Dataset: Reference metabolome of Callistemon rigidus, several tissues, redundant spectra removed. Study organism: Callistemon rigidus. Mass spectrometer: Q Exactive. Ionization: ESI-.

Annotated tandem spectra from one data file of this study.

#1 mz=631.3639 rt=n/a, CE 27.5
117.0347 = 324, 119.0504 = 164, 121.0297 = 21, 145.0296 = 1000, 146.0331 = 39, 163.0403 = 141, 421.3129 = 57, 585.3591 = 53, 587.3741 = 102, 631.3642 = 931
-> The ion is C39H51O7-. Confidence 1.00.
Peaks: 631.3642 precursor; 587.3741 C38H51O5-; 585.3591 C38H49O5-; 421.3129 C29H41O2-; 163.0403 C9H7O3-; 145.0296 C9H5O2-; 119.0504 C8H7O-; 117.0347 C8H5O-

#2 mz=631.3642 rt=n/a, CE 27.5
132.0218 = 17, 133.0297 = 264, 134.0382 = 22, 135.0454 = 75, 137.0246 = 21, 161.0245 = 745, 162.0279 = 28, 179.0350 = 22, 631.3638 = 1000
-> The ion is C39H51O7-. Class: Prenol lipids. Confidence 1.00.
Peaks: 631.3638 precursor; 161.0245 C9H5O3-; 135.0454 C8H7O2-; 133.0297 C8H5O2-

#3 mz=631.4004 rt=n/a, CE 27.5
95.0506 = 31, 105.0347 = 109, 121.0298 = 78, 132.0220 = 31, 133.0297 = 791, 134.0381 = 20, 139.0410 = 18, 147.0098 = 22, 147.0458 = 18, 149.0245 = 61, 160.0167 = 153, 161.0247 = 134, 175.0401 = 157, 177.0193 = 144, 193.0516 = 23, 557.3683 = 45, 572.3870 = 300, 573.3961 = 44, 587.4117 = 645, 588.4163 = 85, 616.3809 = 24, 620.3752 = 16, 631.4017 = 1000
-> Ion C40H55O6-, likely [M-H]- of C40H56O6; structure open. Class: Prenol lipids. Confidence 0.99.
Peaks: 631.4017 precursor; 587.4117 C39H55O4-; 573.3961 C38H53O4-; 572.3870 C38H52O4-•; 177.0193 C9H5O4-; 175.0401 C10H7O3-; 161.0247 C9H5O3-; 149.0245 C8H5O3-; 133.0297 C8H5O2-; 121.0298 C7H5O2-; 105.0347 C7H5O-
Structure candidates for C40H56O6 [M-H]-, most likely first: COc1cc(C=CC(=O)OC2CCC3(C)C(CCC4(C)C3CCC3C5=CC(C)(C)CCC5(C(=O)O)CCC34C)C2(C)C)ccc1O (in silico) (5%); COc1cc(C=CC(=O)OC2CCC3(C)C(CCC4(C)C3CC=C3C5CC(C)(C)CCC5(C)CCC34C(=O)O)C2(C)C)ccc1O (5%); 3beta-E-feruloylbetulinic acid, C=C(C)C1CCC2(C(=O)O)CCC3(C)C(CCC4C5(C)CCC(OC(=O)C=Cc6ccc(O)c(OC)c6)C(C)(C)C5CCC43C)C12 (4%); COc1cc(C=CC(=O)OC2CCC3(C)C(CCC4(C)C3CC=C3C5C(C)C(C)CCC5(C(=O)O)CCC34C)C2(C)C)ccc1O (4%); other (82%)

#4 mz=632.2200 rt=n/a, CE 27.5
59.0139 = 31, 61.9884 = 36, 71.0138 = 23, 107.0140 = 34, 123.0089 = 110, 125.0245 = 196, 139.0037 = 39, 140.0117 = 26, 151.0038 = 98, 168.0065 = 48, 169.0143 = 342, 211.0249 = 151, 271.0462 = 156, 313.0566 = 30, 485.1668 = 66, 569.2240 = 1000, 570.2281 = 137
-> Formula only (level 4): ion C27H38NO16-; adduct uncertain.
Peaks: 485.1668 C22H29O12-; 271.0462 C11H11O8-; 211.0249 C9H7O6-; 169.0143 C7H5O5-; 125.0245 C6H5O3-

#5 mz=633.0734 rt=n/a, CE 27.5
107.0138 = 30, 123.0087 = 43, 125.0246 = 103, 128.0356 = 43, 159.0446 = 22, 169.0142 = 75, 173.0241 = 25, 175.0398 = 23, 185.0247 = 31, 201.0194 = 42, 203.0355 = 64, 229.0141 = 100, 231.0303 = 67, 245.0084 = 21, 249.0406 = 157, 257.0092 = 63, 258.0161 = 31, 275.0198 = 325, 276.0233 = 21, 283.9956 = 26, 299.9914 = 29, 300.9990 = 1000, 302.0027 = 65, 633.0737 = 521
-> Ion C27H21O18-, likely [M-H]- of C27H22O18; structure open. Class: Tannins. Confidence 0.99.
Peaks: 633.0737 precursor; 275.0198 C13H7O7-; 249.0406 C12H9O6-; 231.0303 C12H7O5-; 203.0355 C11H7O4-; 169.0142 C7H5O5-; 125.0246 C6H5O3-

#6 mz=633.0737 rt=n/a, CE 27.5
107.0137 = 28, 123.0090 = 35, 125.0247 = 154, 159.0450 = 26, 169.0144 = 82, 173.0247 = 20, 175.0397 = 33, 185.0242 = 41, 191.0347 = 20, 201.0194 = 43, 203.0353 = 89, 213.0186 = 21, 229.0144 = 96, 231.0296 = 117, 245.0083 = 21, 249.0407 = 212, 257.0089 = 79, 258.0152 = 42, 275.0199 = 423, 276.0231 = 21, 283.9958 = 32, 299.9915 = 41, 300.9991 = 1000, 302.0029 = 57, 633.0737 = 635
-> Ion C27H21O18-, likely [M-H]- of C27H22O18; structure open. Class: Tannins. Confidence 0.99.
Peaks: 633.0737 precursor; 275.0199 C13H7O7-; 249.0407 C12H9O6-; 231.0296 C12H7O5-; 203.0353 C11H7O4-; 169.0144 C7H5O5-; 125.0247 C6H5O3-

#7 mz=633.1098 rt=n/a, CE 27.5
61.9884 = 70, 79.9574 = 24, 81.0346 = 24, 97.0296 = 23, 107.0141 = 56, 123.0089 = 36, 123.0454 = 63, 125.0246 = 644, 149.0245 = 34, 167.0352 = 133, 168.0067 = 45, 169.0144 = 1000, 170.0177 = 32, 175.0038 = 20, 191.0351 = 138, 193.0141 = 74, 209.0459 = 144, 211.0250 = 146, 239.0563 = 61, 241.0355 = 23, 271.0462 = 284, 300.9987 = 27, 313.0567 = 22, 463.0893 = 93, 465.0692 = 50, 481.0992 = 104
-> Ion C28H25O17-, likely [M-H]- of C28H26O17; structure open. Class: Organooxygen compounds. Confidence 0.96.
Peaks: 481.0992 C21H21O13-; 465.0692 C20H17O13-; 463.0893 C21H19O12-; 271.0462 C11H11O8-; 239.0563 C11H11O6-; 211.0250 C9H7O6-; 209.0459 C10H9O5-; 193.0141 C9H5O5-; 191.0351 C10H7O4-; 169.0144 C7H5O5-; 167.0352 C8H7O4-; 125.0246 C6H5O3-; 123.0454 C7H7O2-
Structure candidates for C28H26O17 [M-H]-, most likely first: CC(=O)c1c(O)cc(O)cc1OC1OC(COC(=O)c2cc(O)c(O)c(O)c2)C(O)C(O)C1OC(=O)c1cc(O)c(O)c(O)c1 (in silico) (7%); CC(=O)c1c(O)cc(OC2OC(COC(=O)c3cc(O)c(O)c(O)c3)C(O)C(O)C2OC(=O)c2cc(O)c(O)c(O)c2)cc1O (in silico) (3%); other (90%)

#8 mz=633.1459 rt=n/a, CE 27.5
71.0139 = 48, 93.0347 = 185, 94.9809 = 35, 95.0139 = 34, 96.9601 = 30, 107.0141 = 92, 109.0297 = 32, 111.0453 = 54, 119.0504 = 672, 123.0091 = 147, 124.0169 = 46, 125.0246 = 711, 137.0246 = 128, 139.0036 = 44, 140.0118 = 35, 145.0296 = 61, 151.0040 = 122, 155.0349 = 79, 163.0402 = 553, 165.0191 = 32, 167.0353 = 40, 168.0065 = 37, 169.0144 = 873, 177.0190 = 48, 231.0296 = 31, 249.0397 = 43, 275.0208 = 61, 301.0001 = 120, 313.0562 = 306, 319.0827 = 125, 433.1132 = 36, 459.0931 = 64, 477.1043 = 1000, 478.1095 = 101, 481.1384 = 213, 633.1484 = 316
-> Ion C29H29O16-, likely [M-H]- of C29H30O16; structure open. Confidence 0.98.
Peaks: 633.1484 precursor; 477.1043 C22H21O12-; 459.0931 C22H19O11-; 319.0827 C16H15O7-; 313.0562 C13H13O9-; 275.0208 C13H7O7-; 177.0190 C9H5O4-; 169.0144 C7H5O5-; 167.0353 C8H7O4-; 163.0402 C9H7O3-; 155.0349 C7H7O4-; 145.0296 C9H5O2-; 137.0246 C7H5O3-; 125.0246 C6H5O3-; 119.0504 C8H7O-; 111.0453 C6H7O2-; 93.0347 C6H5O-; 71.0139 C3H3O2-

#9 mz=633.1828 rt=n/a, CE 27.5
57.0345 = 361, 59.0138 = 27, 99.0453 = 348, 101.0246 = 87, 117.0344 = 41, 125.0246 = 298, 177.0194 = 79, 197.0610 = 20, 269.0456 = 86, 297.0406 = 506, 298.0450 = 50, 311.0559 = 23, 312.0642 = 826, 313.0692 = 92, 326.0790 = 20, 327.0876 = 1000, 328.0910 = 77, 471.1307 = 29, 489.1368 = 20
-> Ion C30H33O15-, likely [M-H]- of C30H34O15; structure open. Confidence 0.99.
Peaks: 327.0876 C18H15O6-; 312.0642 C17H12O6-•; 297.0406 C16H9O6-; 269.0456 C15H9O5-; 177.0194 C9H5O4-; 125.0246 C6H5O3-; 117.0344 C8H5O-; 101.0246 C4H5O3-; 99.0453 C5H7O2-; 57.0345 C3H5O-

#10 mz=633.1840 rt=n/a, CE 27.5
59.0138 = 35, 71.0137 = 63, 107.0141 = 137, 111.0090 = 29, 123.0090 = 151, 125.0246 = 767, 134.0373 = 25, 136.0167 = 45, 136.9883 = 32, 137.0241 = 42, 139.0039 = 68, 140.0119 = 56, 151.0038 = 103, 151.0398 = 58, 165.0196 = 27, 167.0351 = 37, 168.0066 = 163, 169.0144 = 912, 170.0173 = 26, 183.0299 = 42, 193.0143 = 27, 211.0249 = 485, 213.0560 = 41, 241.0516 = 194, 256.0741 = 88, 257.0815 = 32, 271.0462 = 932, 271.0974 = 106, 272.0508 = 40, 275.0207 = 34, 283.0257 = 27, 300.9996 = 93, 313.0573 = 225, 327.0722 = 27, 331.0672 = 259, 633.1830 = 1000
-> Ion C30H33O15-, likely [M-H]- of C30H34O15; structure open. Confidence 0.95.
Peaks: 633.1830 precursor; 331.0672 C13H15O10-; 313.0573 C13H13O9-; 271.0974 C16H15O4-; 271.0462 C11H11O8-; 241.0516 C14H9O4-; 213.0560 C13H9O3-; 211.0249 C9H7O6-; 183.0299 C8H7O5-; 169.0144 C7H5O5-; 168.0066 C7H4O5-•; 151.0398 C8H7O3-; 137.0241 C7H5O3-; 125.0246 C6H5O3-; 71.0137 C3H3O2-

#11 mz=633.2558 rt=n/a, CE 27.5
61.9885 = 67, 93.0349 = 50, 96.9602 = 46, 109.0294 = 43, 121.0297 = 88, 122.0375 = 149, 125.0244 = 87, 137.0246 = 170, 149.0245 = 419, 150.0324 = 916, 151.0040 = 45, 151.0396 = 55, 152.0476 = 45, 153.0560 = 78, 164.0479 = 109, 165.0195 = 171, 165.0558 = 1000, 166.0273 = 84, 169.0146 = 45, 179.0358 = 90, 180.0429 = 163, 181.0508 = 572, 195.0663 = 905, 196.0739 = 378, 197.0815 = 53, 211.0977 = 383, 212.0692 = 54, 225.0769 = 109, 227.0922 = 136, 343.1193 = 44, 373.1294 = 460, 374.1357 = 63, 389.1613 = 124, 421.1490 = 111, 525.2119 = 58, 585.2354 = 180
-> Ion C32H41O13-, likely [M-H]- of C32H42O13; structure open. Class: Dibenzylbutane lignans. Confidence 0.98.
Peaks: 585.2354 C31H37O11-; 525.2119 C29H33O9-; 389.1613 C21H25O7-; 373.1294 C20H21O7-; 343.1193 C19H19O6-; 227.0922 C11H15O5-; 225.0769 C11H13O5-; 211.0977 C11H15O4-; 197.0815 C10H13O4-; 196.0739 C10H12O4-•; 195.0663 C10H11O4-; 181.0508 C9H9O4-; 180.0429 C9H8O4-•; 179.0358 C9H7O4-; 169.0146 C7H5O5-; 165.0558 C9H9O3-; 165.0195 C8H5O4-; 164.0479 C9H8O3-•; 153.0560 C8H9O3-; 151.0396 C8H7O3-; 150.0324 C8H6O3-•; 149.0245 C8H5O3-; 137.0246 C7H5O3-; 125.0244 C6H5O3-; 122.0375 C7H6O2-•; 121.0297 C7H5O2-; 109.0294 C6H5O2-; 93.0349 C6H5O-

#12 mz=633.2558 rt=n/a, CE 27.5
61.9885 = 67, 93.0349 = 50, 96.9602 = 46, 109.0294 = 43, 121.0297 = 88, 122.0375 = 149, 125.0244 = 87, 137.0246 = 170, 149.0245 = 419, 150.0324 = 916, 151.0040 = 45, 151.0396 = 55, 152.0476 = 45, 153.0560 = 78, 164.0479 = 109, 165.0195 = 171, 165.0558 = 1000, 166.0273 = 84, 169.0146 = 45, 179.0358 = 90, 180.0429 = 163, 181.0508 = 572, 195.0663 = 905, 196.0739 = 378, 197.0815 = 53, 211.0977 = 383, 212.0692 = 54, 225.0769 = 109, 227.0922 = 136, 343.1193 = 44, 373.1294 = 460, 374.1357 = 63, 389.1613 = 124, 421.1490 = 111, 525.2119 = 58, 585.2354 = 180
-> Ion C32H41O13-, likely [M-H]- of C32H42O13; structure open. Class: Dibenzylbutane lignans. Confidence 0.98.
Peaks: 585.2354 C31H37O11-; 525.2119 C29H33O9-; 389.1613 C21H25O7-; 373.1294 C20H21O7-; 343.1193 C19H19O6-; 227.0922 C11H15O5-; 225.0769 C11H13O5-; 211.0977 C11H15O4-; 197.0815 C10H13O4-; 196.0739 C10H12O4-•; 195.0663 C10H11O4-; 181.0508 C9H9O4-; 180.0429 C9H8O4-•; 179.0358 C9H7O4-; 169.0146 C7H5O5-; 165.0558 C9H9O3-; 165.0195 C8H5O4-; 164.0479 C9H8O3-•; 153.0560 C8H9O3-; 151.0396 C8H7O3-; 150.0324 C8H6O3-•; 149.0245 C8H5O3-; 137.0246 C7H5O3-; 125.0244 C6H5O3-; 122.0375 C7H6O2-•; 121.0297 C7H5O2-; 109.0294 C6H5O2-; 93.0349 C6H5O-

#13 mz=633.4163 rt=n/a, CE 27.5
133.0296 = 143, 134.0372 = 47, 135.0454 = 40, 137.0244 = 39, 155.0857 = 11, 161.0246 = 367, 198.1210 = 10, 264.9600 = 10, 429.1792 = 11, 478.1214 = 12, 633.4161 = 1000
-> Ion C40H57O6-, likely [M-H]- of C40H58O6; structure open. Class: Prenol lipids. Confidence 0.98.
Peaks: 633.4161 precursor; 161.0246 C9H5O3-; 137.0244 C7H5O3-; 135.0454 C8H7O2-; 134.0372 C8H6O2-•; 133.0296 C8H5O2-

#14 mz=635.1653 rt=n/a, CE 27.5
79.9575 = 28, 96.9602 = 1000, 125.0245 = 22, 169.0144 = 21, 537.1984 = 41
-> Ion C26H35O16S-; neutral C26H36O16S, RDBE 9; structure open.
Peaks: 537.1984 C26H33O12-; 96.9602 HO4S-

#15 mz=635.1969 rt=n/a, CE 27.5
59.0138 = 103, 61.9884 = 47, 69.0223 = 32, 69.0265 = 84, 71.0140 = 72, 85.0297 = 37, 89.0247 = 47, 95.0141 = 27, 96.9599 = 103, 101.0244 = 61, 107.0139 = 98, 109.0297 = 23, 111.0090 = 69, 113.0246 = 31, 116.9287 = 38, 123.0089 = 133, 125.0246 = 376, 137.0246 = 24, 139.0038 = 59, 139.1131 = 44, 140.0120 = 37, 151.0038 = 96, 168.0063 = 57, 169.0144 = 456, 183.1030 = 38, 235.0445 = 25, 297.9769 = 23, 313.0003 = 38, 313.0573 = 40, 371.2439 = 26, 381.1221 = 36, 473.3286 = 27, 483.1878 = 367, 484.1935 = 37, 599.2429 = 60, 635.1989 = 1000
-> The ion is C30H35O15-. Confidence 0.94.
Peaks: 635.1989 precursor; 483.1878 C23H31O11-; 313.0573 C13H13O9-; 183.1030 C10H15O3-; 169.0144 C7H5O5-; 168.0063 C7H4O5-•; 139.1131 C9H15O-; 137.0246 C7H5O3-; 125.0246 C6H5O3-; 113.0246 C5H5O3-; 111.0090 C5H3O3-; 109.0297 C6H5O2-; 101.0244 C4H5O3-; 95.0141 C5H3O2-; 89.0247 C3H5O3-; 85.0297 C4H5O2-; 71.0140 C3H3O2-; 59.0138 C2H3O2-

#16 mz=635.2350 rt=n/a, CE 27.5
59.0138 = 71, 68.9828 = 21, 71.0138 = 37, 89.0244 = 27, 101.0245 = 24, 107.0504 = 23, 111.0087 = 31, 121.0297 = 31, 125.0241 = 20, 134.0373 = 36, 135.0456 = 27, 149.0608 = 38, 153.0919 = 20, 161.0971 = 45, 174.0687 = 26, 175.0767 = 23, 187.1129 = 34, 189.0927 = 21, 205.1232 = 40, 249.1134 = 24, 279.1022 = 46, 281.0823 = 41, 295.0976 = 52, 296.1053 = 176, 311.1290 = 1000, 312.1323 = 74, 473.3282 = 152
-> Ion C31H39O14-, likely [M-H]- of C31H40O14; structure open. Confidence 0.97.
Peaks: 311.1290 C19H19O4-; 296.1053 C18H16O4-•; 295.0976 C18H15O4-; 281.0823 C17H13O4-; 279.1022 C18H15O3-; 205.1232 C13H17O2-; 161.0971 C11H13O-; 59.0138 C2H3O2-

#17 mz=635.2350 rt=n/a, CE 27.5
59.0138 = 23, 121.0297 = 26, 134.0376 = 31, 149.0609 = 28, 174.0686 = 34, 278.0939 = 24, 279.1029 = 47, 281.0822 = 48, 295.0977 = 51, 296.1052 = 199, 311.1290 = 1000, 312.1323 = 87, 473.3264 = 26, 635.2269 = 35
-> Ion C31H39O14-, likely [M-H]- of C31H40O14; structure open. Confidence 0.98.
Peaks: 311.1290 C19H19O4-; 296.1052 C18H16O4-•; 295.0977 C18H15O4-; 281.0822 C17H13O4-; 279.1029 C18H15O3-

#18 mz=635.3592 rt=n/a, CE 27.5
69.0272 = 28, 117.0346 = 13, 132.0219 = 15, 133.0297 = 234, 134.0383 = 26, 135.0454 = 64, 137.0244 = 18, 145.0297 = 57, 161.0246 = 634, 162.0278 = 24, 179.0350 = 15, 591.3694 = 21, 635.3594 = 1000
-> Ion C38H51O8-, likely [M-H]- of C38H52O8; structure open. Confidence 0.97.
Peaks: 635.3594 precursor; 161.0246 C9H5O3-; 145.0297 C9H5O2-; 135.0454 C8H7O2-; 133.0297 C8H5O2-
